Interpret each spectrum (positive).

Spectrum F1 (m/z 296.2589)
[95.086, 10.9] C7H11+;
[107.086, 6.4] C8H11+;
[109.101, 9.6] C8H13+;
[121.101, 34.2] C9H13+;
[123.081, 10.3] C8H11O+;
[123.117, 21.7] C9H15+;
[135.117, 15.7] C10H15+;
[139.112, 8.8] C9H15O+;
[141.128, 70.6] C9H17O+;
[149.133, 5.7] C11H17+;
[153.128, 28.5] C10H17O+;
[159.138, 5.6] C9H19O2+;
[169.159, 8.0] C11H21O+;
[181.159, 7.0] C12H21O+;
[183.138, 20.6] C11H19O2+;
[195.175, 6.0] C13H23O+;
[233.227, 16.0] C17H29+ (CH5NO2 lost);
[243.211, 14.1] C18H27+ (2 H2O + NH3 lost);
[251.238, 21.9] C17H31O+ (CH3NO lost);
[261.222, 34.2] C18H29O+ (H2O + NH3 lost);
[279.233, 100.0] C18H31O2+ (NH3 lost);
[296.259, 24.2] C18H34NO2+ (precursor)
Annotation: Composition C18H34NO2+; not identified further. RT 6.0 min.

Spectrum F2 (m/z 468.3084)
[104.107, 46.3] C5H14NO+;
[184.074, 100.0] C5H15NO4P+;
[450.299, 11.9] C22H45NO6P+ (H2O lost);
[468.309, 27.5] C22H47NO7P+ (precursor)
Annotation: Level 3: LPC 14:0 | C22H46NO7P | [M+H]+. RT 6.2 min.

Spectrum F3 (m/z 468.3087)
[104.107, 49.1] C5H14NO+;
[184.074, 100.0] C5H15NO4P+;
[450.299, 12.0] C22H45NO6P+ (H2O lost);
[468.309, 27.2] C22H47NO7P+ (precursor)
Annotation: Lipid: LPC 14:0 (C22H46NO7P, [M+H]+). The spectrum gives chain length, not branching or attachment site. RT 6.3 min.

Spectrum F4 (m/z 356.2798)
[121.065, 35.9] C8H9O+;
[133.086, 16.2];
[139.076, 5.6] C8H11O2+;
[165.091, 49.3] C10H13O2+;
[209.118, 5.6];
[227.128, 100.0] C12H19O4+
Annotation: Composition C20H38NO4+; not identified further. RT 6.4 min.

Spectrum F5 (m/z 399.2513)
[98.984, 9.1] H4O4P+;
[101.096, 14.4] C6H13O+;
[125.000, 6.3] C2H6O4P+;
[143.011, 20.3] C2H8O5P+;
[199.073, 100.0] C6H16O5P+;
[243.100, 4.0] C8H20O6P+;
[299.162, 20.9] C12H28O6P+
Annotation: Level 3: C18H39O7P | [M+H]+ | Tri(butoxyethyl)phosphate or isomer | P(=O)(OCCOCCCC)(OCCOCCCC)OCCOCCCC. (Organic acids and derivatives > Organic phosphoric acids and derivatives). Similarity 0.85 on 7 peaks. RT 6.6 min.

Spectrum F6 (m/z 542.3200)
[146.982, 66.1] C2H5NaO4P+;
[337.275, 31.5] C21H37O3+;
[359.257, 9.1] C21H36NaO3+;
[483.250, 100.0] C23H41NaO7P+ (C3H9N lost);
[542.324, 30.7] C26H50NNaO7P+ (precursor)
Annotation: C26H50NNaO7P+; most likely C26H50NO7P as [M+Na]+. No structure assigned. RT 6.6 min.

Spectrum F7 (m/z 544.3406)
[104.107, 37.6] C5H14NO+;
[184.074, 100.0] C5H15NO4P+;
[526.331, 9.2] C28H49NO6P+ (H2O lost);
[544.341, 15.5] C28H51NO7P+ (precursor)
Annotation: Level 3: LPC 20:4 | C28H50NO7P | [M+H]+. The chain is known only by its carbons and double bonds. RT 6.7 min.

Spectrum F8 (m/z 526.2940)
[91.054, 9.9] C7H7+;
[93.070, 9.0] C7H9+;
[95.086, 7.2] C7H11+;
[105.070, 9.1] C8H9+;
[107.086, 6.7] C8H11+;
[117.070, 6.1] C9H9+;
[119.086, 12.8] C9H11+;
[121.102, 6.7] C9H13+;
[125.000, 51.6] C2H6O4P+;
[131.086, 9.9] C10H11+;
[133.102, 10.3] C10H13+;
[145.102, 6.5] C11H13+;
[157.102, 6.0] C12H13+;
[163.016, 27.3] C5H8O4P+;
[181.027, 100.0] C5H10O5P+;
[184.074, 14.9] C5H15NO4P+;
[203.180, 8.6] C15H23+;
[235.037, 9.2] C8H12O6P+;
[354.280, 11.9] C24H36NO+;
[385.275, 66.1] C25H37O3+;
[386.278, 6.2];
[467.257, 22.9] C25H40O6P+ (C2H5NO lost)
Annotation: Composition C27H45NO7P+; not identified further. Likely class: Glycerophospholipids. RT 6.7 min.

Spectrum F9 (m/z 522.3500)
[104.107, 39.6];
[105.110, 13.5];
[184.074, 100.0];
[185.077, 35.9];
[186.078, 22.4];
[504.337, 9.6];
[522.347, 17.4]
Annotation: No confident match or formula. RT 6.8 min.

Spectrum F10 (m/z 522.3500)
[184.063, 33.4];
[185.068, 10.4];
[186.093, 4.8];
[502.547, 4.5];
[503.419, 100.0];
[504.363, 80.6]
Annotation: Unknown. RT 6.8 min.

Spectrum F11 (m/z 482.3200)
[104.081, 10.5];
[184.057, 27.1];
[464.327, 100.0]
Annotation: No confident match or formula. RT 6.9 min.

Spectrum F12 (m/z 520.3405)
[104.107, 45.8] C5H14NO+;
[184.074, 100.0] C5H15NO4P+;
[502.330, 10.8] C26H49NO6P+ (H2O lost);
[520.341, 22.2] C26H51NO7P+ (precursor)
Annotation: Fragments are those of a lysophosphatidylcholine. Mass fits LPC 18:2, C26H50NO7P, as [M+H]+. RT 7.1 min.

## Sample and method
Organism: Homo sapiens
Acquired on: LTQ Velos ETD
Material: blood plasma
Method: LC-MS/MS lipidomics, positive mode
Study: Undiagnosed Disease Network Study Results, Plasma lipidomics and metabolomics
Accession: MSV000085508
